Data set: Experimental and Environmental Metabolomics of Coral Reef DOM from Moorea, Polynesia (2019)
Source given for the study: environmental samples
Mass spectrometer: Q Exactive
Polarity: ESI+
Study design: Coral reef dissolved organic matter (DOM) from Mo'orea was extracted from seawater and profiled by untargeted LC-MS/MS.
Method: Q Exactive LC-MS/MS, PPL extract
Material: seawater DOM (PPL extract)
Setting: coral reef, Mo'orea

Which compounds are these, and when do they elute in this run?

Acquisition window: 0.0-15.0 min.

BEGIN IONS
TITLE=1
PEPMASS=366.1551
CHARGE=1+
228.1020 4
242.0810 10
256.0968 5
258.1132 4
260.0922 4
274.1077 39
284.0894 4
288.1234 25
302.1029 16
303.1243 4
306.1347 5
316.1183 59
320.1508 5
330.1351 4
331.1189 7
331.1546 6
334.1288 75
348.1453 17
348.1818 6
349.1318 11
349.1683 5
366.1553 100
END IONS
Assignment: Ion formula C18H24NO7+; adduct and structure open. Observed at 4.3 min.
Peak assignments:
- 366.1553: C18H24NO7+ (precursor)
- 348.1453: C18H22NO6+ loss of H2O
- 334.1288: C17H20NO6+ loss of CH4O
- 331.1189: C18H19O6+ loss of H2O + NH3
- 330.1351: C18H20NO5+ loss of 2 H2O
- 316.1183: C17H18NO5+ loss of CH6O2
- 306.1347: C16H20NO5+ loss of C2H4O2
- 302.1029: C16H16NO5+ loss of C2H8O2
- 288.1234: C16H18NO4+ loss of C2H6O3
- 274.1077: C15H16NO4+ loss of C3H8O3
- 260.0922: C14H14NO4+ loss of C4H10O3
- 258.1132: C15H16NO3+ loss of C3H8O4
- 256.0968: C15H14NO3+ loss of C3H10O4
- 228.1020: C14H14NO2+ loss of C4H10O5

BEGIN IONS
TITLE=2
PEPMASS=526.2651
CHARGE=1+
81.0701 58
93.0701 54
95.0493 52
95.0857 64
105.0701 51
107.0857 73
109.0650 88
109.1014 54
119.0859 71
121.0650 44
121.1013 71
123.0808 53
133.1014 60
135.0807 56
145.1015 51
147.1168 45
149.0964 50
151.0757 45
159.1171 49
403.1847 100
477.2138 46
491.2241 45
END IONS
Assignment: Ion formula C26H40NO10+; adduct and structure open. Observed at 8.9 min.
Peak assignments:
- 477.2138: C25H33O9+ loss of CH7NO
- 403.1847: C18H29NO9+•
- 159.1171: C12H15+
- 151.0757: C9H11O2+
- 149.0964: C10H13O+
- 147.1168: C11H15+
- 145.1015: C11H13+
- 135.0807: C9H11O+
- 133.1014: C10H13+
- 123.0808: C8H11O+
- 121.1013: C9H13+
- 121.0650: C8H9O+
- 119.0859: C9H11+
- 109.1014: C8H13+
- 109.0650: C7H9O+
- 107.0857: C8H11+
- 105.0701: C8H9+
- 95.0857: C7H11+
- 95.0493: C6H7O+
- 93.0701: C7H9+
- 81.0701: C6H9+

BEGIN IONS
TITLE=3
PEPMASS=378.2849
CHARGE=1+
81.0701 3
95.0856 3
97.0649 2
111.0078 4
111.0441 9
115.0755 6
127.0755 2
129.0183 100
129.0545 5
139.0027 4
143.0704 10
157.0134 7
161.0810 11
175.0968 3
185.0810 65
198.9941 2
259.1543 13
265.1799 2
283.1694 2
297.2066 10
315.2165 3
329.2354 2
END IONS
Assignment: Ion C19H40NO6+, likely [M+NH4]+ of C19H36O6; structure open. Observed at 10.6 min.
Peak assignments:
- 297.2066: C17H29O4+ loss of C2H11NO2
- 185.0810: C9H13O4+ loss of C10H27NO2
- 161.0810: C7H13O4+
- 143.0704: C7H11O3+
- 129.0545: C6H9O3+
- 129.0183: C5H5O4+
- 115.0755: C6H11O2+
- 111.0441: C6H7O2+
- 111.0078: C5H3O3+

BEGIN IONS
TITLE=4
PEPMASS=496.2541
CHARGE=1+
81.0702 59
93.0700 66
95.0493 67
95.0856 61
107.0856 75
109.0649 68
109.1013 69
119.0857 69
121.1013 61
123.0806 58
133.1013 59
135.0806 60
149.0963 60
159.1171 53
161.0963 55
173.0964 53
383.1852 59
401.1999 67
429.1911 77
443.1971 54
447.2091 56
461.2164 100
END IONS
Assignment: Ion C25H38NO9+, likely [M+NH4]+ of C25H34O9; structure open. Observed at 8.3 min.
Peak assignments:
- 461.2164: C25H33O8+ loss of H2O + NH3
- 429.1911: C24H29O7+ loss of CH9NO2
- 383.1852: C23H27O5+ loss of C2H11NO4
- 173.0964: C12H13O+
- 161.0963: C11H13O+
- 159.1171: C12H15+
- 149.0963: C10H13O+
- 135.0806: C9H11O+
- 133.1013: C10H13+
- 123.0806: C8H11O+
- 121.1013: C9H13+
- 119.0857: C9H11+
- 109.1013: C8H13+
- 109.0649: C7H9O+
- 107.0856: C8H11+
- 95.0856: C7H11+
- 95.0493: C6H7O+
- 93.0700: C7H9+
- 81.0702: C6H9+

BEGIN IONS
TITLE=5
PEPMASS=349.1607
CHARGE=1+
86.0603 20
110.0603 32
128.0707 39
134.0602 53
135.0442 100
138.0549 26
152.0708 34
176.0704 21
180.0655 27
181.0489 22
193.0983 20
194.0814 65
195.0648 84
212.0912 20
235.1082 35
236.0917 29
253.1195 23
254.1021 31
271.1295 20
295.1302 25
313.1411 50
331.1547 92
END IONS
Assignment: Ion C14H25N2O8+, likely [M+H]+ of C14H24N2O8; structure open. Observed at 1.0 min.
Peak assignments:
- 295.1302: C14H19N2O5+ loss of 3 H2O
- 271.1295: C12H19N2O5+ loss of C2H6O3
- 254.1021: C12H16NO5+ loss of C2H9NO3
- 253.1195: C12H17N2O4+ loss of C2H8O4
- 236.0917: C12H14NO4+ loss of C2H11NO4
- 235.1082: C12H15N2O3+ loss of C2H10O5
- 212.0912: C10H14NO4+ loss of C4H11NO4
- 181.0489: C9H9O4+ loss of C5H16N2O4
- 180.0655: C9H10NO3+ loss of C5H15NO5
- 176.0704: C10H10NO2+ loss of C4H15NO6
- 152.0708: C8H10NO2+ loss of C6H15NO6
- 138.0549: C7H8NO2+
- 135.0442: C8H7O2+
- 134.0602: C8H8NO+
- 128.0707: C6H10NO2+
- 110.0603: C6H8NO+
- 86.0603: C4H8NO+

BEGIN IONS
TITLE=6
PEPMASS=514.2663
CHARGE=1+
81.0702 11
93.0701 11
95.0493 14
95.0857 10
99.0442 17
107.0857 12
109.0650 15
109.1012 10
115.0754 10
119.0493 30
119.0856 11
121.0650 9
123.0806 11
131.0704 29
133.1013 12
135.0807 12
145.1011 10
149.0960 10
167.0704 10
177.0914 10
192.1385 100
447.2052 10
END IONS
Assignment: Ion formula C25H40NO10+; adduct and structure open. Observed at 7.9 min.
Peak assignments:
- 192.1385: C12H18NO+
- 177.0914: C11H13O2+
- 167.0704: C9H11O3+
- 149.0960: C10H13O+
- 145.1011: C11H13+
- 135.0807: C9H11O+
- 133.1013: C10H13+
- 131.0704: C6H11O3+
- 123.0806: C8H11O+
- 121.0650: C8H9O+
- 119.0856: C9H11+
- 119.0493: C8H7O+
- 115.0754: C6H11O2+
- 109.1012: C8H13+
- 109.0650: C7H9O+
- 107.0857: C8H11+
- 99.0442: C5H7O2+
- 95.0857: C7H11+
- 95.0493: C6H7O+
- 93.0701: C7H9+
- 81.0702: C6H9+

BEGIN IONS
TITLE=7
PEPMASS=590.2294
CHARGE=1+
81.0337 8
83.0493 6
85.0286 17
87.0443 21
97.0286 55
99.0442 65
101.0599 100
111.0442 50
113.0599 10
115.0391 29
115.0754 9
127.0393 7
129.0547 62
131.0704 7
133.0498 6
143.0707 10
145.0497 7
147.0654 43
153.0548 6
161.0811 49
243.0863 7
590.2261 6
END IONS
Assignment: Ion formula probably C22H40NO17+. Observed at 2.5 min.
Peak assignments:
- 590.2261: C22H40NO17+ (precursor)
- 243.0863: C11H15O6+
- 161.0811: C7H13O4+
- 153.0548: C8H9O3+
- 147.0654: C6H11O4+
- 145.0497: C6H9O4+
- 143.0707: C7H11O3+
- 133.0498: C5H9O4+
- 131.0704: C6H11O3+
- 129.0547: C6H9O3+
- 127.0393: C6H7O3+
- 115.0754: C6H11O2+
- 115.0391: C5H7O3+
- 113.0599: C6H9O2+
- 111.0442: C6H7O2+
- 101.0599: C5H9O2+
- 99.0442: C5H7O2+
- 97.0286: C5H5O2+
- 87.0443: C4H7O2+
- 85.0286: C4H5O2+
- 83.0493: C5H7O+
- 81.0337: C5H5O+

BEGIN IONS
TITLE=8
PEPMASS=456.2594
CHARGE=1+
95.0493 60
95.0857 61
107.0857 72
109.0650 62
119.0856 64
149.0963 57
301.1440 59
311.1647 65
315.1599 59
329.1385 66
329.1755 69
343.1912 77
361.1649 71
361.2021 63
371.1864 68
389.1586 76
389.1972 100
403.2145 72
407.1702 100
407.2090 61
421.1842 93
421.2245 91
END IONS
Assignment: Ion C23H38NO8+, likely [M+NH4]+ of C23H34O8; structure open. Observed at 8.4 min.
Peak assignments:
- 389.1972: C22H29O6+ loss of CH9NO2
- 371.1864: C22H27O5+ loss of CH11NO3
- 361.2021: C21H29O5+ loss of C2H9NO3
- 361.1649: C20H25O6+ loss of C3H13NO2
- 343.1912: C21H27O4+ loss of C2H11NO4
- 329.1755: C20H25O4+ loss of C3H13NO4
- 311.1647: C20H23O3+ loss of C3H15NO5
- 149.0963: C10H13O+
- 119.0856: C9H11+
- 109.0650: C7H9O+
- 107.0857: C8H11+
- 95.0857: C7H11+
- 95.0493: C6H7O+

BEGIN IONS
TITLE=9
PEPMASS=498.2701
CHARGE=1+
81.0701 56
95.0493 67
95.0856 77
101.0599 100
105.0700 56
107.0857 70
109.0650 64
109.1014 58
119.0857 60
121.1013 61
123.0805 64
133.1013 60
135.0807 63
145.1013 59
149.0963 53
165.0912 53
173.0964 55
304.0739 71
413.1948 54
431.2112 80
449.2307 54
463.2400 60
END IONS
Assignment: Ion C25H40NO9+, likely [M+NH4]+ of C25H36O9; structure open. Observed at 8.9 min.
Peak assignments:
- 173.0964: C12H13O+
- 165.0912: C10H13O2+
- 149.0963: C10H13O+
- 145.1013: C11H13+
- 135.0807: C9H11O+
- 133.1013: C10H13+
- 123.0805: C8H11O+
- 121.1013: C9H13+
- 119.0857: C9H11+
- 109.1014: C8H13+
- 109.0650: C7H9O+
- 107.0857: C8H11+
- 105.0700: C8H9+
- 101.0599: C5H9O2+
- 95.0856: C7H11+
- 95.0493: C6H7O+
- 81.0701: C6H9+

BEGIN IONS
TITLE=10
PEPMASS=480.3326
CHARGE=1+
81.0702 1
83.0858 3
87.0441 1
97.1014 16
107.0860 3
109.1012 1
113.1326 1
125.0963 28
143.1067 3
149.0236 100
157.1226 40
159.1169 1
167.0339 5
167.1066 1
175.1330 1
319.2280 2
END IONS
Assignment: Ion C27H46NO6+, likely [M+NH4]+ of C27H42O6; structure open. Observed at 11.2 min.
Peak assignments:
- 167.0339: C8H7O4+
- 157.1226: C9H17O2+
- 149.0236: C8H5O3+
- 125.0963: C8H13O+
- 97.1014: C7H13+

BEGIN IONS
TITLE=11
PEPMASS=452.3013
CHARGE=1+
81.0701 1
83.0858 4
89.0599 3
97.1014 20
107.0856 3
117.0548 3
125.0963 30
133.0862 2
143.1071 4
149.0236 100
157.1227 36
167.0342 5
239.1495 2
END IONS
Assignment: Ion formula probably C25H42NO6+. Observed at 11.2 min.
Peak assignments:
- 167.0342: C8H7O4+
- 157.1227: C9H17O2+
- 149.0236: C8H5O3+
- 125.0963: C8H13O+
- 97.1014: C7H13+
- 83.0858: C6H11+

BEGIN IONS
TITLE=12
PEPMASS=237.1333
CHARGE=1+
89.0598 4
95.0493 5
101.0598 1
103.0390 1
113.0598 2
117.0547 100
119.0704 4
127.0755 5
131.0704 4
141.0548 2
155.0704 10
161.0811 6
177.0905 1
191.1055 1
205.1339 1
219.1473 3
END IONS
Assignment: Ion C10H21O6+, likely [M+H]+ of C10H20O6; structure open. Observed at 3.6 min.
Peak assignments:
- 161.0811: C7H13O4+ loss of C3H8O2
- 155.0704: C8H11O3+ loss of C2H10O3
- 131.0704: C6H11O3+ loss of C4H10O3
- 127.0755: C7H11O2+ loss of C3H10O4
- 119.0704: C5H11O3+ loss of C5H10O3
- 117.0547: C5H9O3+ loss of C5H12O3
- 95.0493: C6H7O+ loss of C4H14O5

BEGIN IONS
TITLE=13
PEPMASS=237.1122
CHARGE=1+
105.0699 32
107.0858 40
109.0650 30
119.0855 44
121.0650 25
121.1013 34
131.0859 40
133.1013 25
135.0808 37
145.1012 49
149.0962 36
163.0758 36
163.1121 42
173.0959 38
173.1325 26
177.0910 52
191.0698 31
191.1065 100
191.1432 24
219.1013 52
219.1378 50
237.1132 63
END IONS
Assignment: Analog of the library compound (CC(C(=O)O)=C1CCC2(C)CCC(=O)C(C)C2C1=O); mass difference -28.0313, -C2H4. 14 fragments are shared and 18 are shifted. That gives C13H16O4 ([M+H]+). The formula is firmer than the structure. Observed at 0.4 min.
Peak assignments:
- 237.1132: C13H17O4+ (precursor)
- 219.1013: C13H15O3+ loss of H2O
- 191.1065: C12H15O2+ loss of CH2O2
- 177.0910: C11H13O2+ loss of C2H4O2
- 173.0959: C12H13O+ loss of CH2O2 + H2O
- 163.1121: C11H15O+ loss of C2H2O3
- 163.0758: C10H11O2+ loss of C3H6O2
- 149.0962: C10H13O+ loss of C3H4O3
- 145.1012: C11H13+ loss of C2H4O4
- 135.0808: C9H11O+ loss of C4H6O3
- 133.1013: C10H13+ loss of C3H4O4
- 131.0859: C10H11+ loss of C3H6O4
- 121.1013: C9H13+ loss of C4H4O4
- 121.0650: C8H9O+ loss of C5H8O3
- 119.0855: C9H11+ loss of C4H6O4
- 109.0650: C7H9O+ loss of C6H8O3
- 107.0858: C8H11+ loss of C5H6O4
- 105.0699: C8H9+ loss of C5H8O4

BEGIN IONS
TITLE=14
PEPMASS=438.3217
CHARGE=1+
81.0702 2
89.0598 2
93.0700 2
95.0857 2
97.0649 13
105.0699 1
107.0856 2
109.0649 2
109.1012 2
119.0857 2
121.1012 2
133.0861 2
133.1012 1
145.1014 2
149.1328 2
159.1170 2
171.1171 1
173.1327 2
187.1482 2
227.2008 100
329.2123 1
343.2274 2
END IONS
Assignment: Ion formula C25H44NO5+; adduct and structure open. Observed at 10.7 min.
Peak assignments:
- 227.2008: C14H27O2+
- 97.0649: C6H9O+

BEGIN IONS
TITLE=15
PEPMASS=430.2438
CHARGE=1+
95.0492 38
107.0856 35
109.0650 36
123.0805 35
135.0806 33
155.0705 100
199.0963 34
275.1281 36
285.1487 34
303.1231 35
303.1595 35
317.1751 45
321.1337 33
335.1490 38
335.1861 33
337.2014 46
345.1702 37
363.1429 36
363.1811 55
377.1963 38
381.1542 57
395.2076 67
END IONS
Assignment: Ion formula C21H36NO8+; adduct and structure open. Observed at 7.9 min.
Peak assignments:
- 395.2076: C21H31O7+ loss of H2O + NH3
- 377.1963: C21H29O6+ loss of 2 H2O + NH3
- 363.1811: C20H27O6+ loss of CH9NO2
- 345.1702: C20H25O5+ loss of CH11NO3
- 337.2014: C19H29O5+ loss of C2H7NO3
- 335.1861: C19H27O5+ loss of C2H9NO3
- 335.1490: C18H23O6+ loss of C3H13NO2
- 317.1751: C19H25O4+ loss of C2H11NO4
- 303.1595: C18H23O4+ loss of C3H13NO4
- 285.1487: C18H21O3+ loss of C3H15NO5
- 199.0963: C10H15O4+
- 155.0705: C8H11O3+
- 135.0806: C9H11O+
- 123.0805: C8H11O+
- 109.0650: C7H9O+
- 107.0856: C8H11+
- 95.0492: C6H7O+

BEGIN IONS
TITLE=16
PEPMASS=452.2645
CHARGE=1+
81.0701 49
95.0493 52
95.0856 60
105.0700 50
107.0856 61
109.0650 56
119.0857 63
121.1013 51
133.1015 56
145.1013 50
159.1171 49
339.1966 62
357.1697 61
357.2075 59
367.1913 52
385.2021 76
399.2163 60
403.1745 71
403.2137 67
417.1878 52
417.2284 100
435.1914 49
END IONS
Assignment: Ion C24H38NO7+, likely [M+NH4]+ of C24H34O7; structure open. Observed at 9.3 min.
Peak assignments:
- 417.2284: C24H33O6+ loss of H2O + NH3
- 399.2163: C24H31O5+ loss of 2 H2O + NH3
- 385.2021: C23H29O5+ loss of CH9NO2
- 367.1913: C23H27O4+ loss of CH11NO3
- 357.2075: C22H29O4+ loss of C2H9NO3
- 357.1697: C21H25O5+ loss of C3H13NO2
- 339.1966: C22H27O3+ loss of C2H11NO4
- 159.1171: C12H15+
- 145.1013: C11H13+
- 133.1015: C10H13+
- 121.1013: C9H13+
- 119.0857: C9H11+
- 109.0650: C7H9O+
- 107.0856: C8H11+
- 105.0700: C8H9+
- 95.0856: C7H11+
- 95.0493: C6H7O+
- 81.0701: C6H9+

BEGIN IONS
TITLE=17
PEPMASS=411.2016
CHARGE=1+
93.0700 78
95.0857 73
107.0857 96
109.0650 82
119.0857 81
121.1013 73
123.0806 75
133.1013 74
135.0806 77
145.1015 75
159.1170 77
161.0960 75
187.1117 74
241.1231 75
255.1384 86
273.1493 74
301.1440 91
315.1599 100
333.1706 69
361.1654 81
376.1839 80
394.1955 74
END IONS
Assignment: Ion C21H31O8+, likely [M+H]+ of C21H30O8; structure open. Observed at 8.0 min.
Peak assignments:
- 361.1654: C20H25O6+ loss of CH6O2
- 333.1706: C19H25O5+ loss of C2H6O3
- 315.1599: C19H23O4+ loss of C2H8O4
- 301.1440: C18H21O4+ loss of C3H10O4
- 273.1493: C17H21O3+ loss of C4H10O5
- 187.1117: C13H15O+
- 161.0960: C11H13O+
- 159.1170: C12H15+
- 145.1015: C11H13+
- 135.0806: C9H11O+
- 133.1013: C10H13+
- 123.0806: C8H11O+
- 121.1013: C9H13+
- 119.0857: C9H11+
- 109.0650: C7H9O+
- 107.0857: C8H11+
- 95.0857: C7H11+
- 93.0700: C7H9+

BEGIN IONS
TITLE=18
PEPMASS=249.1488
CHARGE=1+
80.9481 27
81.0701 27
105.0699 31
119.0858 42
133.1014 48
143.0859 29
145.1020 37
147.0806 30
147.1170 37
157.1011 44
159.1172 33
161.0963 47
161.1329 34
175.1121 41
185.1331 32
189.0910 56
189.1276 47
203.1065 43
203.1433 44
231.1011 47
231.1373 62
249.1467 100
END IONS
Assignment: Level 3: C15H20O3 | [M+H]+ | parthenolide or isomer | C=C1C(=O)OC2C1CCC(C)=CCCC1(C)OC21 The spectrum does not separate it from Damsin (C=C1C(=O)OC2C1CCC(C)C1CCC(=O)C12C). Compound class: Lipids and lipid-like molecules / Prenol lipids. Observed at 15.0 min.
Peak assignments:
- 249.1467: C15H21O3+ (precursor)
- 231.1373: C15H19O2+ loss of H2O
- 203.1433: C14H19O+ loss of CH2O2
- 203.1065: C13H15O2+ loss of C2H6O
- 189.1276: C13H17O+ loss of C2H4O2
- 189.0910: C12H13O2+ loss of C3H8O
- 185.1331: C14H17+ loss of CH2O2 + H2O
- 175.1121: C12H15O+ loss of C3H6O2
- 161.1329: C12H17+ loss of C3H4O3
- 161.0963: C11H13O+ loss of C4H8O2
- 159.1172: C12H15+ loss of C3H6O3
- 157.1011: C12H13+ loss of C3H8O3
- 147.1170: C11H15+ loss of C4H6O3
- 147.0806: C10H11O+ loss of C5H10O2
- 145.1020: C11H13+ loss of C4H8O3
- 143.0859: C11H11+ loss of C4H10O3
- 133.1014: C10H13+ loss of C5H8O3
- 119.0858: C9H11+ loss of C6H10O3
- 105.0699: C8H9+ loss of C7H12O3
- 81.0701: C6H9+ loss of C9H12O3

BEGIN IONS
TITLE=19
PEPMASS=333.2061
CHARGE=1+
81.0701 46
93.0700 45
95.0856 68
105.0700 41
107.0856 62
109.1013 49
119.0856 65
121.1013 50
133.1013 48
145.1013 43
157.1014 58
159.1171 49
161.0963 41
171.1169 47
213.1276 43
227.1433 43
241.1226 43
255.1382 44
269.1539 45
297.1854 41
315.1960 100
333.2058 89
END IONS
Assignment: Level 3: related to the [M+H-H2O]+ ion of 7-hydroxy-10-(hydroxymethyl)-4,8,11,15-tetramethylbicyclo[11.2.0]pentadeca-4,8,14-trien-6-one, CC1=CC(=O)C(O)C(C)=CC(CO)C(C)CC2C=C(C)C2CC1, with +O2 (+31.9898 Da). 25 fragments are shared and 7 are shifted. Ion formula C20H29O4+. The link is tentative. Observed at 9.3 min.
Peak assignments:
- 333.2058: C20H29O4+ (precursor)
- 315.1960: C20H27O3+ loss of H2O
- 297.1854: C20H25O2+ loss of 2 H2O
- 269.1539: C18H21O2+ loss of C2H8O2
- 255.1382: C17H19O2+ loss of C3H10O2
- 227.1433: C16H19O+ loss of C4H10O3
- 213.1276: C15H17O+ loss of C5H12O3
- 171.1169: C13H15+ loss of C7H14O4
- 161.0963: C11H13O+ loss of C9H16O3
- 159.1171: C12H15+ loss of C8H14O4
- 157.1014: C12H13+ loss of C8H16O4
- 145.1013: C11H13+ loss of C9H16O4
- 133.1013: C10H13+
- 121.1013: C9H13+
- 119.0856: C9H11+
- 109.1013: C8H13+
- 107.0856: C8H11+
- 105.0700: C8H9+
- 95.0856: C7H11+
- 93.0700: C7H9+
- 81.0701: C6H9+

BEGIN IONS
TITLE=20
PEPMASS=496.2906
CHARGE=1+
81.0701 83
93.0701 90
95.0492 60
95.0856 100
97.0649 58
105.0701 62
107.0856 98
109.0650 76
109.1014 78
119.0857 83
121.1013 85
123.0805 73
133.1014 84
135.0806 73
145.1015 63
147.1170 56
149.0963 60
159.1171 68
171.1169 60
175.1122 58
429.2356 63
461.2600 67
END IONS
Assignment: Ion formula C26H42NO8+; adduct and structure open. Observed at 9.6 min.
Peak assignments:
- 429.2356: C21H35NO8+•
- 175.1122: C12H15O+
- 171.1169: C13H15+
- 159.1171: C12H15+
- 149.0963: C10H13O+
- 147.1170: C11H15+
- 145.1015: C11H13+
- 135.0806: C9H11O+
- 133.1014: C10H13+
- 123.0805: C8H11O+
- 121.1013: C9H13+
- 119.0857: C9H11+
- 109.1014: C8H13+
- 109.0650: C7H9O+
- 107.0856: C8H11+
- 105.0701: C8H9+
- 97.0649: C6H9O+
- 95.0856: C7H11+
- 95.0492: C6H7O+
- 93.0701: C7H9+
- 81.0701: C6H9+

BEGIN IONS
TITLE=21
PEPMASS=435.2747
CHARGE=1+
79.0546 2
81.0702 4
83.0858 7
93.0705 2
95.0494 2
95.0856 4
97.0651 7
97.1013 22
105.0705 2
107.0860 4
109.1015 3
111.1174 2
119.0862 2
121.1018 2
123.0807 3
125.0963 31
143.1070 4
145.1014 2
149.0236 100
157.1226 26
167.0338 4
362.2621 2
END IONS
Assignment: Ion formula C25H39O6+; adduct and structure open. Observed at 11.2 min.
Peak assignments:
- 167.0338: C8H7O4+
- 157.1226: C9H17O2+
- 149.0236: C8H5O3+
- 125.0963: C8H13O+
- 97.1013: C7H13+
- 97.0651: C6H9O+
- 95.0856: C7H11+
- 83.0858: C6H11+

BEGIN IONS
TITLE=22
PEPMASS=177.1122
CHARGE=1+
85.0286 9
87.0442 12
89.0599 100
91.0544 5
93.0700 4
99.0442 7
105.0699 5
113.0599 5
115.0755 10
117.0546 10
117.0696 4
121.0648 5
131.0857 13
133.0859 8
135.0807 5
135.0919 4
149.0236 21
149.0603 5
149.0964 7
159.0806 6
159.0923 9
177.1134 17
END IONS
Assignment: Ion formula C8H17O4+; adduct and structure open. Observed at 2.5 min.
Peak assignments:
- 177.1134: C8H17O4+ (precursor)
- 133.0859: C6H13O3+ loss of C2H4O
- 117.0546: C5H9O3+ loss of C3H8O
- 115.0755: C6H11O2+ loss of C2H6O2
- 113.0599: C6H9O2+ loss of C2H8O2
- 105.0699: C8H9+ loss of H8O4
- 99.0442: C5H7O2+ loss of C3H10O2
- 93.0700: C7H9+ loss of CH8O4
- 91.0544: C7H7+ loss of CH10O4
- 89.0599: C4H9O2+ loss of C4H8O2
- 87.0442: C4H7O2+ loss of C4H10O2
- 85.0286: C4H5O2+ loss of C4H12O2

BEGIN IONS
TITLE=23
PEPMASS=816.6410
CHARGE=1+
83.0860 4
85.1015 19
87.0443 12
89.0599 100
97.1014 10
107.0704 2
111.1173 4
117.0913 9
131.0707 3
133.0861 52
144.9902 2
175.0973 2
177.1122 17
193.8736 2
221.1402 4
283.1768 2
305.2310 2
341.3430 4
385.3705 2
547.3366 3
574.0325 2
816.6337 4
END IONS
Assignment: Ion C42H90NO13+, likely [M+NH4]+ of C42H86O13; structure open. Likely class: Organooxygen compounds. Observed at 12.7 min.
Candidates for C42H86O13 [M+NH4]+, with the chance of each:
- CCCCCCCCCCCCCCCCCCOCCOCCOCCOCCOCCOCCOCCOCCOCCOCCOCCOCCO: 30%
- other: 70%
Peak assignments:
- 816.6337: C42H90NO13+ (precursor)
- 177.1122: C8H17O4+
- 133.0861: C6H13O3+
- 117.0913: C6H13O2+
- 111.1173: C8H15+
- 97.1014: C7H13+
- 89.0599: C4H9O2+
- 87.0443: C4H7O2+
- 85.1015: C6H13+
- 83.0860: C6H11+

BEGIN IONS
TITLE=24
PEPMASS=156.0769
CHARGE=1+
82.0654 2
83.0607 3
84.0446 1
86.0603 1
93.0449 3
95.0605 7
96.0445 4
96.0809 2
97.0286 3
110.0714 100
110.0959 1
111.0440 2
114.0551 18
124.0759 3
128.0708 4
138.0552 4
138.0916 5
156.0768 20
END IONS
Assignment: histidine, NC(Cc1c[nH]cn1)C(=O)O; C6H9N3O2, [M+H]+. No standard was run. Likely class: Carboxylic acids and derivatives. Observed at 0.7 min.
Candidates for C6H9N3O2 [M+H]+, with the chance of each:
- histidine, NC(Cc1c[nH]cn1)C(=O)O: 91%
- other: 9%
Peak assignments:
- 156.0768: C6H10N3O2+ (precursor)
- 114.0551: C5H8NO2+ loss of CH2N2
- 110.0714: C5H8N3+ histidine immonium
- 95.0605: C5H7N2+ loss of CH3NO2

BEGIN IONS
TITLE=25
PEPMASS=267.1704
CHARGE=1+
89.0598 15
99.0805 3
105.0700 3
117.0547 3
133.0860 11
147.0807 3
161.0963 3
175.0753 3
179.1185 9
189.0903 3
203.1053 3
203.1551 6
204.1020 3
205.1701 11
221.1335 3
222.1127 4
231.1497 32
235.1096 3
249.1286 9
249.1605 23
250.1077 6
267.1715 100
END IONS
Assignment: Ion formula C14H23N2O3+; adduct and structure open. Observed at 3.5 min.
Peak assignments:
- 267.1715: C14H23N2O3+ (precursor)
- 249.1605: C14H21N2O2+ loss of H2O
- 231.1497: C14H19N2O+ loss of 2 H2O
- 222.1127: C12H16NO3+ loss of C2H7N
- 205.1701: C13H21N2+ loss of CH2O3
- 204.1020: C12H14NO2+ loss of C2H9NO
- 203.1551: C13H19N2+ loss of CH2O2 + H2O
- 189.0903: C12H13O2+ loss of C2H10N2O
- 179.1185: C10H15N2O+ loss of C4H8O2
- 175.0753: C11H11O2+ loss of C3H12N2O
- 161.0963: C11H13O+ loss of C3H10N2O2
- 147.0807: C10H11O+ loss of C4H12N2O2
- 117.0547: C5H9O3+ loss of C9H14N2
- 105.0700: C8H9+ loss of C6H14N2O3
- 99.0805: C6H11O+ loss of C8H12N2O2
